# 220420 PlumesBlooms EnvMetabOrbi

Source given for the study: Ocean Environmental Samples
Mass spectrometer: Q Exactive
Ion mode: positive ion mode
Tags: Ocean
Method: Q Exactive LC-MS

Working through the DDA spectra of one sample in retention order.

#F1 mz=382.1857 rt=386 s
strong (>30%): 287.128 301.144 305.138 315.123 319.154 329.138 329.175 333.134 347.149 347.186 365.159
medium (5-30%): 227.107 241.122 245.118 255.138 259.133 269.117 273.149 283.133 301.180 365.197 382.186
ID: Likely formula C19H24O7 ([M+NH4]+, ion C19H28NO7+). Estimated probability 0.94.
Assigned peaks: 241.122 C16H17O2+; 245.118 C15H17O3+; 255.138 C17H19O2+; 259.133 C16H19O3+; 269.117 C17H17O3+; 273.149 C17H21O3+; 283.133 C18H19O3+; 287.128 C17H19O4+; 301.144 C18H21O4+; 305.138 C17H21O5+; 315.123 C18H19O5+; 319.154 C18H23O5+; 329.138 C19H21O5+; 333.134 C18H21O6+; 347.149 C19H23O6+; 365.159 C19H25O7+; 382.186 C19H28NO7+ (precursor)

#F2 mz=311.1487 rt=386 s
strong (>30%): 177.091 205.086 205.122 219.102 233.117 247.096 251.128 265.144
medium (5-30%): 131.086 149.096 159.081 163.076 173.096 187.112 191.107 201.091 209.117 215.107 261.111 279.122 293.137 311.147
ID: Likely formula C16H22O6 ([M+H]+, ion C16H23O6+). Estimated probability 0.97.
Assigned peaks: 131.086 C10H11+; 149.096 C10H13O+; 159.081 C11H11O+; 163.076 C10H11O2+; 173.096 C12H13O+; 177.091 C11H13O2+; 187.112 C13H15O+; 191.107 C12H15O2+; 201.091 C13H13O2+; 205.086 C12H13O3+; 205.122 C13H17O2+; 209.117 C12H17O3+; 215.107 C14H15O2+; 219.102 C13H15O3+; 233.117 C14H17O3+; 247.096 C14H15O4+; 251.128 C14H19O4+; 265.144 C15H21O4+; 279.122 C15H19O5+; 311.147 C16H23O6+ (precursor)

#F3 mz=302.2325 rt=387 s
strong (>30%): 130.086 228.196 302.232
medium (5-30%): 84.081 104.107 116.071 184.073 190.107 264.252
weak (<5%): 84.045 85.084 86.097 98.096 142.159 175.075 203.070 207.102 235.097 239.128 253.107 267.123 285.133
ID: Composition C16H32NO4+; not identified further. Estimated probability 1.00.
Assigned peaks: 84.045 C4H6NO+; 84.081 C5H10N+; 104.107 C5H14NO+; 116.071 C5H10NO2+; 130.086 C6H12NO2+; 190.107 C8H16NO4+; 228.196 C13H26NO2+; 302.232 C16H32NO4+ (precursor)

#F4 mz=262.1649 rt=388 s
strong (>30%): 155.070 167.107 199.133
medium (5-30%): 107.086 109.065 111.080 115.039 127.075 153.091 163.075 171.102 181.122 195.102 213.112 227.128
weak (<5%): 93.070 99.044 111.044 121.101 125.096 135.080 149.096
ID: Likely formula C12H20O5 ([M+NH4]+, ion C12H24NO5+). Estimated probability 0.99.
Assigned peaks: 107.086 C8H11+; 109.065 C7H9O+; 111.080 C7H11O+; 115.039 C5H7O3+; 127.075 C7H11O2+; 153.091 C9H13O2+; 163.075 C10H11O2+; 167.107 C10H15O2+; 171.102 C9H15O3+; 181.122 C11H17O2+; 195.102 C11H15O3+; 199.133 C11H19O3+; 213.112 C11H17O4+; 227.128 C12H19O4+

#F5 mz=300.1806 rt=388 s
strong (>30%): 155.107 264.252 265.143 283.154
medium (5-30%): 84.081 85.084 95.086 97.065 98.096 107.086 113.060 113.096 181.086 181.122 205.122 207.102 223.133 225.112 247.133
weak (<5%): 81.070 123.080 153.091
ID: Composition C15H26NO5+; not identified further. Estimated probability 1.00.
Assigned peaks: 81.070 C6H9+; 95.086 C7H11+; 97.065 C6H9O+; 107.086 C8H11+; 113.060 C6H9O2+; 113.096 C7H13O+; 123.080 C8H11O+; 153.091 C9H13O2+; 155.107 C9H15O2+; 181.086 C10H13O3+; 181.122 C11H17O2+; 205.122 C13H17O2+; 207.102 C12H15O3+; 223.133 C13H19O3+; 225.112 C12H17O4+; 247.133 C15H19O3+; 265.143 C15H21O4+; 283.154 C15H23O5+

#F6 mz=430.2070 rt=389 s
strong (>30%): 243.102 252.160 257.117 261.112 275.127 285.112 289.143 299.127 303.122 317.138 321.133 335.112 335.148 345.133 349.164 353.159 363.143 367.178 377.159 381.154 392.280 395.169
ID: Composition C20H32NO9+; not identified further. Estimated probability 1.00.
Assigned peaks: 252.160 C14H22NO3+; 285.112 C17H17O4+; 289.143 C17H21O4+; 299.127 C18H19O4+; 303.122 C17H19O5+; 317.138 C18H21O5+; 321.133 C17H21O6+; 335.148 C18H23O6+; 345.133 C19H21O6+; 349.164 C19H25O6+; 353.159 C18H25O7+; 363.143 C19H23O7+; 377.159 C20H25O7+; 381.154 C19H25O8+; 395.169 C20H27O8+

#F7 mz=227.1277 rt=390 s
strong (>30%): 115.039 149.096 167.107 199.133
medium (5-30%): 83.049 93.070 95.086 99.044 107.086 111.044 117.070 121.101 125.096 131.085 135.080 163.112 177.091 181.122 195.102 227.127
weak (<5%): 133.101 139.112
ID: Likely formula C12H18O4 ([M+H]+, ion C12H19O4+). Estimated probability 0.73.
Assigned peaks: 83.049 C5H7O+; 93.070 C7H9+; 95.086 C7H11+; 99.044 C5H7O2+; 107.086 C8H11+; 111.044 C6H7O2+; 115.039 C5H7O3+; 117.070 C9H9+; 121.101 C9H13+; 125.096 C8H13O+; 131.085 C10H11+; 133.101 C10H13+; 135.080 C9H11O+; 139.112 C9H15O+; 149.096 C10H13O+; 163.112 C11H15O+; 167.107 C10H15O2+; 177.091 C11H13O2+; 181.122 C11H17O2+; 195.102 C11H15O3+; 199.133 C11H19O3+; 227.127 C12H19O4+ (precursor)

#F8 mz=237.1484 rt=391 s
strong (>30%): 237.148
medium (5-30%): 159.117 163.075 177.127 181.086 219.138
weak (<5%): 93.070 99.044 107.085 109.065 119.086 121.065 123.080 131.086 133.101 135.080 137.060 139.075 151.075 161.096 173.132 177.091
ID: Likely formula C14H20O3 ([M+H]+, ion C14H21O3+). Estimated probability 0.90.
Assigned peaks: 93.070 C7H9+; 99.044 C5H7O2+; 107.085 C8H11+; 109.065 C7H9O+; 119.086 C9H11+; 121.065 C8H9O+; 123.080 C8H11O+; 131.086 C10H11+; 133.101 C10H13+; 135.080 C9H11O+; 137.060 C8H9O2+; 139.075 C8H11O2+; 151.075 C9H11O2+; 159.117 C12H15+; 161.096 C11H13O+; 163.075 C10H11O2+; 173.132 C13H17+; 177.091 C11H13O2+; 177.127 C12H17O+; 181.086 C10H13O3+; 219.138 C14H19O2+; 237.148 C14H21O3+ (precursor)

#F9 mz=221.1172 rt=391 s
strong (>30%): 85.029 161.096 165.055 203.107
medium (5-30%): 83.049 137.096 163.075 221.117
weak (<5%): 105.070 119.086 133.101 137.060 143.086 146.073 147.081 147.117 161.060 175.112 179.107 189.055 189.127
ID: Composition C13H17O3+; not identified further. Estimated probability 1.00.
Assigned peaks: 83.049 C5H7O+; 85.029 C4H5O2+; 137.096 C9H13O+; 161.096 C11H13O+; 163.075 C10H11O2+; 165.055 C9H9O3+; 203.107 C13H15O2+; 221.117 C13H17O3+ (precursor)

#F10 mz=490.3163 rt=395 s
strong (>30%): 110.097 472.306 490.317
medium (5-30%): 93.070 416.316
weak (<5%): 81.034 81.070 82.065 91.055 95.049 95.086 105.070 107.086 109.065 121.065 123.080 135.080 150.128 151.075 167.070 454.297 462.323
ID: Composition C28H44NO6+; not identified further. Estimated probability 1.00.
Assigned peaks: 93.070 C7H9+; 109.065 C7H9O+; 110.097 C7H12N+; 416.316 C26H42NO3+; 472.306 C28H42NO5+; 490.317 C28H44NO6+ (precursor)

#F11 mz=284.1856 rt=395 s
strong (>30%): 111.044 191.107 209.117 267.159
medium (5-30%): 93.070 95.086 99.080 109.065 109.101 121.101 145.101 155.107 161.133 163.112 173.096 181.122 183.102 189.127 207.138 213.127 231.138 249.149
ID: Likely formula C15H22O4 ([M+NH4]+, ion C15H26NO4+). Estimated probability 0.99.
Assigned peaks: 93.070 C7H9+; 95.086 C7H11+; 99.080 C6H11O+; 109.065 C7H9O+; 109.101 C8H13+; 111.044 C6H7O2+; 121.101 C9H13+; 145.101 C11H13+; 155.107 C9H15O2+; 161.133 C12H17+; 163.112 C11H15O+; 173.096 C12H13O+; 181.122 C11H17O2+; 183.102 C10H15O3+; 189.127 C13H17O+; 191.107 C12H15O2+; 207.138 C13H19O2+; 209.117 C12H17O3+; 213.127 C15H17O+; 231.138 C15H19O2+; 249.149 C15H21O3+; 267.159 C15H23O4+

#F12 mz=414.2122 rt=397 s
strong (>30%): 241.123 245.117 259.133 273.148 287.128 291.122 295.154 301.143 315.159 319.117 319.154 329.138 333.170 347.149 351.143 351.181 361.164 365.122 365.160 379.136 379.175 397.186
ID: Likely formula C20H28O8 ([M+NH4]+, ion C20H32NO8+). Estimated probability 0.98.
Assigned peaks: 273.148 C17H21O3+; 287.128 C17H19O4+; 295.154 C16H23O5+; 301.143 C18H21O4+; 315.159 C19H23O4+; 319.117 C17H19O6+; 319.154 C18H23O5+; 329.138 C19H21O5+; 333.170 C19H25O5+; 347.149 C19H23O6+; 351.181 C19H27O6+; 361.164 C20H25O6+; 365.160 C19H25O7+; 379.175 C20H27O7+; 397.186 C20H29O8+

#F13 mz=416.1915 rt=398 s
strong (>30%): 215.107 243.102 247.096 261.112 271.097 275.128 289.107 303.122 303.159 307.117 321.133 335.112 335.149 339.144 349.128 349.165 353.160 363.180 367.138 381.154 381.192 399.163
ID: Likely formula C19H26O9 ([M+NH4]+, ion C19H30NO9+). Estimated probability 0.98.
Assigned peaks: 215.107 C14H15O2+; 271.097 C16H15O4+; 275.128 C16H19O4+; 289.107 C16H17O5+; 303.122 C17H19O5+; 303.159 C18H23O4+; 307.117 C16H19O6+; 321.133 C17H21O6+; 335.112 C17H19O7+; 335.149 C18H23O6+; 339.144 C17H23O7+; 349.128 C18H21O7+; 353.160 C18H25O7+; 367.138 C18H23O8+; 381.154 C19H25O8+

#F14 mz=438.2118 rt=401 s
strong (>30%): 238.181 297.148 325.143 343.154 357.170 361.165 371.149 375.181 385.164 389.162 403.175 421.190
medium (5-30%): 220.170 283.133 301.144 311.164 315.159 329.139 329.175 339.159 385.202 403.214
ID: Composition C22H32NO8+; not identified further. Likely class: Prenol lipids. Estimated probability 1.00.
Assigned peaks: 220.170 C14H22NO+; 238.181 C14H24NO2+; 297.148 C19H21O3+; 301.144 C18H21O4+; 311.164 C20H23O3+; 315.159 C19H23O4+; 325.143 C20H21O4+; 329.139 C19H21O5+; 329.175 C20H25O4+; 339.159 C21H23O4+; 343.154 C20H23O5+; 357.170 C21H25O5+; 361.165 C20H25O6+; 371.149 C21H23O6+; 375.181 C21H27O6+; 385.164 C22H25O6+; 403.175 C22H27O7+

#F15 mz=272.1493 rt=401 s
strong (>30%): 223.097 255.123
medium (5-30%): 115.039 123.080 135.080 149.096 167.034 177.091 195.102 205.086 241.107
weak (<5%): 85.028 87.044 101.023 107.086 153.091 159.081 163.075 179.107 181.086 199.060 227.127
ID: Likely formula C13H18O5 ([M+NH4]+, ion C13H22NO5+). Estimated probability 1.00.
Assigned peaks: 101.023 C4H5O3+; 115.039 C5H7O3+; 123.080 C8H11O+; 135.080 C9H11O+; 149.096 C10H13O+; 177.091 C11H13O2+; 195.102 C11H15O3+; 205.086 C12H13O3+; 223.097 C12H15O4+; 241.107 C12H17O5+; 255.123 C13H19O5+

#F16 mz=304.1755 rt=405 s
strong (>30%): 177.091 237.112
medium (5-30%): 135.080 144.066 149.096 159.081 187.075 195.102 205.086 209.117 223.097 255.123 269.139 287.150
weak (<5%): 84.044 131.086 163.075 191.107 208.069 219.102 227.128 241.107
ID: Composition C14H26NO6+; not identified further. Estimated probability 1.00.
Assigned peaks: 135.080 C9H11O+; 149.096 C10H13O+; 159.081 C11H11O+; 163.075 C10H11O2+; 177.091 C11H13O2+; 187.075 C12H11O2+; 195.102 C11H15O3+; 205.086 C12H13O3+; 209.117 C12H17O3+; 219.102 C13H15O3+; 223.097 C12H15O4+; 237.112 C13H17O4+; 255.123 C13H19O5+; 269.139 C14H21O5+; 287.150 C14H23O6+

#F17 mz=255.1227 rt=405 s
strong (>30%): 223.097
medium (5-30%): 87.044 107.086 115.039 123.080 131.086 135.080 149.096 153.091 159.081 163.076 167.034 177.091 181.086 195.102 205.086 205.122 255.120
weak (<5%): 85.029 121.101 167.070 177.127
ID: Likely formula C13H18O5 ([M+H]+, ion C13H19O5+). Estimated probability 0.90.
Assigned peaks: 85.029 C4H5O2+; 87.044 C4H7O2+; 107.086 C8H11+; 115.039 C5H7O3+; 121.101 C9H13+; 123.080 C8H11O+; 131.086 C10H11+; 135.080 C9H11O+; 149.096 C10H13O+; 153.091 C9H13O2+; 159.081 C11H11O+; 163.076 C10H11O2+; 167.034 C8H7O4+; 167.070 C9H11O3+; 177.091 C11H13O2+; 177.127 C12H17O+; 181.086 C10H13O3+; 195.102 C11H15O3+; 205.086 C12H13O3+; 223.097 C12H15O4+; 255.120 C13H19O5+ (precursor)

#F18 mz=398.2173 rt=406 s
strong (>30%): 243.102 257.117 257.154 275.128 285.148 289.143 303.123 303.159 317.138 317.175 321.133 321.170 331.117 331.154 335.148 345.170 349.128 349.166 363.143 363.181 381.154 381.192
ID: Composition C20H32NO7+; not identified further. Estimated probability 1.00.
Assigned peaks: 257.154 C17H21O2+; 285.148 C18H21O3+; 289.143 C17H21O4+; 303.123 C17H19O5+; 303.159 C18H23O4+; 317.138 C18H21O5+; 317.175 C19H25O4+; 321.133 C17H21O6+; 321.170 C18H25O5+; 331.154 C19H23O5+; 335.148 C18H23O6+; 345.170 C20H25O5+; 349.166 C19H25O6+; 363.181 C20H27O6+; 381.192 C20H29O7+

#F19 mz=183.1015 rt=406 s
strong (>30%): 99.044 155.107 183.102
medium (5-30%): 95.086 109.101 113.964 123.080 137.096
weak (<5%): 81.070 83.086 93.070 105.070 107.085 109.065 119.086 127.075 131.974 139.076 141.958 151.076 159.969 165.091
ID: Composition C10H15O3+; not identified further. Estimated probability 1.00.
Assigned peaks: 83.086 C6H11+; 95.086 C7H11+; 99.044 C5H7O2+; 109.101 C8H13+; 119.086 C9H11+; 123.080 C8H11O+; 137.096 C9H13O+; 155.107 C9H15O2+; 165.091 C10H13O2+; 183.102 C10H15O3+ (precursor)

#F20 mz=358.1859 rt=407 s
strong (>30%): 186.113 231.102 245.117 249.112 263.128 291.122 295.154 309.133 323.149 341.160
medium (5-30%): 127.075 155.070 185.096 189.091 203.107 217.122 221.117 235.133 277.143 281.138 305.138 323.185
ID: Composition C17H28NO7+; not identified further. Estimated probability 0.98.
Assigned peaks: 127.075 C7H11O2+; 155.070 C8H11O3+; 185.096 C13H13O+; 186.113 C9H16NO3+; 189.091 C12H13O2+; 217.122 C14H17O2+; 221.117 C13H17O3+; 231.102 C14H15O3+; 235.133 C14H19O3+; 245.117 C15H17O3+; 249.112 C14H17O4+; 263.128 C15H19O4+; 277.143 C16H21O4+; 281.138 C15H21O5+; 291.122 C16H19O5+; 295.154 C16H23O5+; 305.138 C17H21O5+; 309.133 C16H21O6+; 323.149 C17H23O6+; 341.160 C17H25O7+

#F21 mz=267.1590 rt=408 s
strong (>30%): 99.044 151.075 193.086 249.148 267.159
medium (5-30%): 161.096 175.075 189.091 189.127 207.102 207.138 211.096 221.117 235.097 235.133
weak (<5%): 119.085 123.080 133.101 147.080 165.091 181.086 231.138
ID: Composition C15H23O4+; not identified further. Estimated probability 1.00.
Assigned peaks: 99.044 C5H7O2+; 119.085 C9H11+; 123.080 C8H11O+; 147.080 C10H11O+; 151.075 C9H11O2+; 161.096 C11H13O+; 165.091 C10H13O2+; 181.086 C10H13O3+; 189.091 C12H13O2+; 189.127 C13H17O+; 193.086 C11H13O3+; 207.102 C12H15O3+; 207.138 C13H19O2+; 211.096 C11H15O4+; 221.117 C13H17O3+; 235.133 C14H19O3+; 249.148 C15H21O3+; 267.159 C15H23O4+ (precursor)

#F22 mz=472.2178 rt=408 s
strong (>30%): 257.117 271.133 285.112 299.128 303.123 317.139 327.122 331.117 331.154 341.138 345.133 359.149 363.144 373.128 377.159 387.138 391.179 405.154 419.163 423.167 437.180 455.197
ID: Likely formula C22H30O10 ([M+NH4]+, ion C22H34NO10+). Estimated probability 0.93.
Assigned peaks: 257.117 C16H17O3+; 327.122 C19H19O5+; 331.154 C19H23O5+; 341.138 C20H21O5+; 345.133 C19H21O6+; 359.149 C20H23O6+; 363.144 C19H23O7+; 373.128 C20H21O7+; 377.159 C20H25O7+; 405.154 C21H25O8+; 437.180 C22H29O9+

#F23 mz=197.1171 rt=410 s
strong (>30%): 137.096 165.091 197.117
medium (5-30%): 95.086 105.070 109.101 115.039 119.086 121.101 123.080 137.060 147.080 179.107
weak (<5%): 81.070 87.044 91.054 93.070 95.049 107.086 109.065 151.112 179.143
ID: Composition C11H17O3+; not identified further. Estimated probability 1.00.
Assigned peaks: 95.086 C7H11+; 105.070 C8H9+; 109.065 C7H9O+; 109.101 C8H13+; 115.039 C5H7O3+; 119.086 C9H11+; 121.101 C9H13+; 123.080 C8H11O+; 137.060 C8H9O2+; 137.096 C9H13O+; 147.080 C10H11O+; 165.091 C10H13O2+; 179.107 C11H15O2+; 197.117 C11H17O3+ (precursor)

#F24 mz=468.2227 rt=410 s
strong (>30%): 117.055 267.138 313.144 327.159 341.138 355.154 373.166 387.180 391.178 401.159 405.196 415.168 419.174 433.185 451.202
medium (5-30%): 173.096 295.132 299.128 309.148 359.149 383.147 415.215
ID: Likely formula C23H30O9 ([M+NH4]+, ion C23H34NO9+). Estimated probability 0.97.
Assigned peaks: 117.055 C5H9O3+; 173.096 C12H13O+; 309.148 C20H21O3+; 327.159 C20H23O4+; 341.138 C20H21O5+; 355.154 C21H23O5+; 359.149 C20H23O6+; 373.166 C21H25O6+; 387.180 C22H27O6+; 401.159 C22H25O7+; 433.185 C23H29O8+

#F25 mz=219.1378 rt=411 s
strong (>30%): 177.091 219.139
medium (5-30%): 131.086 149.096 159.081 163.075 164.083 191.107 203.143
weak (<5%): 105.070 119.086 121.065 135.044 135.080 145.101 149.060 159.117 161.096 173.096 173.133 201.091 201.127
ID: Composition C14H19O2+; not identified further. Estimated probability 0.99.
Assigned peaks: 121.065 C8H9O+; 131.086 C10H11+; 135.044 C8H7O2+; 149.060 C9H9O2+; 149.096 C10H13O+; 159.081 C11H11O+; 163.075 C10H11O2+; 164.083 C10H12O2+•; 177.091 C11H13O2+; 191.107 C12H15O2+; 219.139 C14H19O2+ (precursor)
Chance of each structure for C14H18O2 [M+H]+: 9% 2,2,7,7-tetramethyl-3,6-dihydrofuro[3,2-g][1]benzofuran, CC1(C)Cc2ccc3c(c2O1)OC(C)(C)C3; 5% 3,8-dimethyl-2,3,4,7,8,9-hexahydropyrano[2,3-g]chromene, CC1COc2cc3c(cc2C1)OCC(C)C3; 4% 2,2-dimethyl-7-(2-methylprop-2-enoxy)-3H-1-benzofuran, C=C(C)COc1cccc2c1OC(C)(C)C2; 82% not listed
